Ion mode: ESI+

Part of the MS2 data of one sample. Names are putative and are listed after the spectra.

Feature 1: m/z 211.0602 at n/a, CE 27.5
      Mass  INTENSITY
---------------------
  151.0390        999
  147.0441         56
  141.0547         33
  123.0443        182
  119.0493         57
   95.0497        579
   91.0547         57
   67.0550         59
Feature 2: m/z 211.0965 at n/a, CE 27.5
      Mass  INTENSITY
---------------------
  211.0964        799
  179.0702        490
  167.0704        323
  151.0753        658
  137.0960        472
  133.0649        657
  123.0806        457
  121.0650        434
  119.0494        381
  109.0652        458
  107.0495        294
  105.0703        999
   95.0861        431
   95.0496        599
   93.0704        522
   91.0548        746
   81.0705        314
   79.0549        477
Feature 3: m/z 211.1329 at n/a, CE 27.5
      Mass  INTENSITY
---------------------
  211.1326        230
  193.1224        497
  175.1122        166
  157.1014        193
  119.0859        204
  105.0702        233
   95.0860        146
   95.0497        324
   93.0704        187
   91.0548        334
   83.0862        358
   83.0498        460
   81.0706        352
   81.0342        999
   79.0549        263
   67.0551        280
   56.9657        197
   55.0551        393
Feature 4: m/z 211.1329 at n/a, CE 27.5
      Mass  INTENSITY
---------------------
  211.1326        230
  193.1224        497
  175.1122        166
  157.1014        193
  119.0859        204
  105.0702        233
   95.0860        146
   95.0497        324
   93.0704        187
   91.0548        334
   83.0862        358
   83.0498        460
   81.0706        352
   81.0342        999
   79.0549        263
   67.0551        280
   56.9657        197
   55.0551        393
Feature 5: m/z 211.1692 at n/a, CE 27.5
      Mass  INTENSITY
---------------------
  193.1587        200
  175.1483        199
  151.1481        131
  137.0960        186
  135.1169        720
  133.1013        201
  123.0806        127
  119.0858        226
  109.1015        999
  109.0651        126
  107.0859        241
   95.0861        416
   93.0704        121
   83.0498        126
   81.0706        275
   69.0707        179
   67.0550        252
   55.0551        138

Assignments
1 (211.0602): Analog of 5-methoxysalicylic acid (COc1ccc(O)c(C(=O)O)c1); mass difference +42.0106, +C2H2O. Likely C10H10O5, observed as [M+H]+. Treat the relationship as a lead only.
Peak assignments: m/z 151.0390 C8H7O3+ (loss of C2H4O2) | m/z 123.0443 C7H7O2+ (loss of C3H4O3) | m/z 119.0493 C8H7O+ (loss of C2H4O4) | m/z 95.0497 C6H7O+ | m/z 67.0550 C5H7+
2 (211.0965): Ion formula C11H15O4+; adduct and structure open.
Peak assignments: m/z 211.0964 C11H15O4+ precursor | m/z 179.0702 C10H11O3+ (loss of CH4O) | m/z 167.0704 C9H11O3+ (loss of C2H4O) | m/z 151.0753 C9H11O2+ (loss of C2H4O2) | m/z 137.0960 C9H13O+ (loss of C2H2O3) | m/z 133.0649 C9H9O+ (loss of C2H6O3) | m/z 123.0806 C8H11O+ (loss of C3H4O3) | m/z 121.0650 C8H9O+ (loss of C3H6O3) | m/z 119.0494 C8H7O+ (loss of C3H8O3) | m/z 109.0652 C7H9O+ | m/z 107.0495 C7H7O+ | m/z 105.0703 C8H9+ | m/z 95.0861 C7H11+ | m/z 95.0496 C6H7O+ | m/z 93.0704 C7H9+ | m/z 91.0548 C7H7+ | m/z 81.0705 C6H9+ | m/z 79.0549 C6H7+
3 (211.1329): Ion formula C12H19O3+; adduct and structure open.
Peak assignments: m/z 211.1326 C12H19O3+ precursor | m/z 193.1224 C12H17O2+ (loss of H2O) | m/z 175.1122 C12H15O+ (loss of 2 H2O) | m/z 157.1014 C12H13+ (loss of 3 H2O) | m/z 119.0859 C9H11+ (loss of C3H8O3) | m/z 105.0702 C8H9+ | m/z 95.0860 C7H11+ | m/z 95.0497 C6H7O+ | m/z 93.0704 C7H9+ | m/z 91.0548 C7H7+ | m/z 83.0862 C6H11+ | m/z 83.0498 C5H7O+ | m/z 81.0706 C6H9+ | m/z 81.0342 C5H5O+ | m/z 79.0549 C6H7+ | m/z 67.0551 C5H7+ | m/z 55.0551 C4H7+
Structure candidates for C12H18O3 [M+H]+, most likely first: 2-furan-octanoic acid, O=C(O)CCCCCCCc1ccco1 (47%) | not listed (53%)
4 (211.1329): Ion formula C12H19O3+; adduct and structure open.
Peak assignments: m/z 211.1326 C12H19O3+ precursor | m/z 193.1224 C12H17O2+ (loss of H2O) | m/z 175.1122 C12H15O+ (loss of 2 H2O) | m/z 157.1014 C12H13+ (loss of 3 H2O) | m/z 119.0859 C9H11+ (loss of C3H8O3) | m/z 105.0702 C8H9+ | m/z 95.0860 C7H11+ | m/z 95.0497 C6H7O+ | m/z 93.0704 C7H9+ | m/z 91.0548 C7H7+ | m/z 83.0862 C6H11+ | m/z 83.0498 C5H7O+ | m/z 81.0706 C6H9+ | m/z 81.0342 C5H5O+ | m/z 79.0549 C6H7+ | m/z 67.0551 C5H7+ | m/z 55.0551 C4H7+
Structure candidates for C12H18O3 [M+H]+, most likely first: 2-furan-octanoic acid, O=C(O)CCCCCCCc1ccco1 (47%) | not listed (53%)
5 (211.1692): Ion formula C13H23O2+; adduct and structure open.
Peak assignments: m/z 193.1587 C13H21O+ (loss of H2O) | m/z 175.1483 C13H19+ (loss of 2 H2O) | m/z 151.1481 C11H19+ (loss of C2H4O2) | m/z 137.0960 C9H13O+ (loss of C4H10O) | m/z 135.1169 C10H15+ (loss of C3H8O2) | m/z 133.1013 C10H13+ (loss of C3H10O2) | m/z 123.0806 C8H11O+ (loss of C5H12O) | m/z 109.1015 C8H13+ | m/z 109.0651 C7H9O+ | m/z 107.0859 C8H11+ | m/z 95.0861 C7H11+ | m/z 93.0704 C7H9+ | m/z 83.0498 C5H7O+ | m/z 81.0706 C6H9+ | m/z 69.0707 C5H9+ | m/z 67.0550 C5H7+ | m/z 55.0551 C4H7+
